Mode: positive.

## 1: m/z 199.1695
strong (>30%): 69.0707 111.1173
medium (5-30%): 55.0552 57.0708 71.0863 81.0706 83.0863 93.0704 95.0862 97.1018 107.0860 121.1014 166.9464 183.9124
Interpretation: The ion is C12H23O2+. Retention 4.6 min.
Assigned peaks: 55.0552 C4H7+ (C8H16O2 lost); 57.0708 C4H9+ (C8H14O2 lost); 69.0707 C5H9+ (C7H14O2 lost); 71.0863 C5H11+ (C7H12O2 lost); 81.0706 C6H9+ (C6H14O2 lost); 83.0863 C6H11+ (C6H12O2 lost); 93.0704 C7H9+ (C5H14O2 lost); 95.0862 C7H11+ (C5H12O2 lost); 97.1018 C7H13+ (C5H10O2 lost); 107.0860 C8H11+ (C4H12O2 lost); 111.1173 C8H15+ (C4H8O2 lost); 121.1014 C9H13+ (C3H10O2 lost)

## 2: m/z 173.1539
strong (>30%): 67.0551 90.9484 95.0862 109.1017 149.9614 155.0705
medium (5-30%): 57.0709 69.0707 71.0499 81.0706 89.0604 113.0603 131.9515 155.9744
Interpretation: C10H21O2+; most likely C10H20O2 as [M+H]+. No structure assigned. Retention 4.6 min.
Ranked candidates for C10H20O2 [M+H]+: Terpin, CC1(O)CCC(C(C)(C)O)CC1 0.11; something else 0.89
Assigned peaks: 57.0709 C4H9+ (C6H12O2 lost); 67.0551 C5H7+ (C5H14O2 lost); 69.0707 C5H9+ (C5H12O2 lost); 71.0499 C4H7O+ (C6H14O lost); 81.0706 C6H9+ (C4H12O2 lost); 95.0862 C7H11+ (C3H10O2 lost); 109.1017 C8H13+ (C2H8O2 lost)

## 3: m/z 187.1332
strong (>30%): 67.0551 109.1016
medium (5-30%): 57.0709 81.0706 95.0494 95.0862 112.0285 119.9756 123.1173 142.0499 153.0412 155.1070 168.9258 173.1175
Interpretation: C10H19O3+; most likely C10H18O3 as [M+H]+. No structure assigned. Retention 4.6 min.
Assigned peaks: 57.0709 C4H9+ (C6H10O3 lost); 67.0551 C5H7+ (C5H12O3 lost); 81.0706 C6H9+ (C4H10O3 lost); 95.0494 C6H7O+ (C4H12O2 lost); 95.0862 C7H11+ (C3H8O3 lost); 109.1016 C8H13+ (C2H6O3 lost); 123.1173 C9H15+ (CH2O2 + H2O lost); 155.1070 C9H15O2+ (CH4O lost); 173.1175 C9H17O3+ (CH2 lost)

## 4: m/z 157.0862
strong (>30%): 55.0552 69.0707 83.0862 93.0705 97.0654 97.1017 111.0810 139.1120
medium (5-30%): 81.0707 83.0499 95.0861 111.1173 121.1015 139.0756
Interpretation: The ion is C8H13O3+. Retention 4.7 min.
Assigned peaks: 55.0552 C4H7+ (C4H6O3 lost); 69.0707 C5H9+ (C3H4O3 lost); 81.0707 C6H9+ (C2H4O3 lost); 83.0499 C5H7O+ (C3H6O2 lost); 83.0862 C6H11+ (C2H2O3 lost); 93.0705 C7H9+ (CH2O2 + H2O lost); 95.0861 C7H11+ (CH2O3 lost); 97.0654 C6H9O+ (C2H4O2 lost); 111.0810 C7H11O+ (CH2O2 lost); 139.0756 C8H11O2+ (H2O lost)

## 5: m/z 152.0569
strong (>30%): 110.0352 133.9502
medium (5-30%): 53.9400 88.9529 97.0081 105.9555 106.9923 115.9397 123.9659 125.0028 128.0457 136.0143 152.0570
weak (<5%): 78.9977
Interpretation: The ion is C5H6N5O+. Retention 4.6 min.
Assigned peaks: 110.0352 C4H4N3O+ (CH2N2 lost); 152.0570 C5H6N5O+ precursor

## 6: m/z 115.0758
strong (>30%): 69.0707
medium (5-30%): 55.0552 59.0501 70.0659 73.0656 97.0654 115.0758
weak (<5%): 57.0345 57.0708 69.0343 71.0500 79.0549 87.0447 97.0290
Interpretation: C6H11O2+; most likely C6H10O2 as [M+H]+. No structure assigned. Retention 4.6 min.
Assigned peaks: 55.0552 C4H7+ (C2H4O2 lost); 59.0501 C3H7O+ (C3H4O lost); 69.0707 C5H9+ (CH2O2 lost); 73.0656 C4H9O+ (C2H2O lost); 97.0654 C6H9O+ (H2O lost); 115.0758 C6H11O2+ precursor

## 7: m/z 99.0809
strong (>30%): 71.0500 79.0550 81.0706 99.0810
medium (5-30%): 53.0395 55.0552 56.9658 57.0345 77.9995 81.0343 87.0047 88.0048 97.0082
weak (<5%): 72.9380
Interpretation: The ion is C6H11O+. Retention 4.6 min.
Assigned peaks: 53.0395 C4H5+ (C2H6O lost); 55.0552 C4H7+ (C2H4O lost); 57.0345 C3H5O+ (C3H6 lost); 71.0500 C4H7O+ (C2H4 lost); 81.0706 C6H9+ (H2O lost); 99.0810 C6H11O+ precursor

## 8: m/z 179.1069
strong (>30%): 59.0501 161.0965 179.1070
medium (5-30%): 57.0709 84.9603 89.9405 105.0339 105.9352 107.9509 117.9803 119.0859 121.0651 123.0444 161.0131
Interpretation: C11H15O2+; most likely C11H14O2 as [M+H]+. No structure assigned. Retention 4.7 min.
Ranked candidates for C11H14O2 [M+H]+: 4-tert-Butylbenzoic acid, CC(C)(C)c1ccc(C(=O)O)cc1 0.10; 1-[4-(2-hydroxypropan-2-yl)phenyl]ethanone, CC(=O)c1ccc(C(C)(C)O)cc1 0.03; 2-tert-butylbenzoic acid, CC(C)(C)c1ccccc1C(=O)O 0.03; something else 0.84
Assigned peaks: 57.0709 C4H9+ (C7H6O2 lost); 59.0501 C3H7O+ (C8H8O lost); 105.0339 C7H5O+ (C4H10O lost); 119.0859 C9H11+ (C2H4O2 lost); 121.0651 C8H9O+ (C3H6O lost); 123.0444 C7H7O2+ (C4H8 lost); 161.0965 C11H13O+ (H2O lost); 179.1070 C11H15O2+ precursor

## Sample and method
Source given for the study: C57BL/6
MS platform: Q-Exactive
Study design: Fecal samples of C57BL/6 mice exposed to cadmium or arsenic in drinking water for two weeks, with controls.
Method: nanoLC Q-Exactive positive DDA
Study: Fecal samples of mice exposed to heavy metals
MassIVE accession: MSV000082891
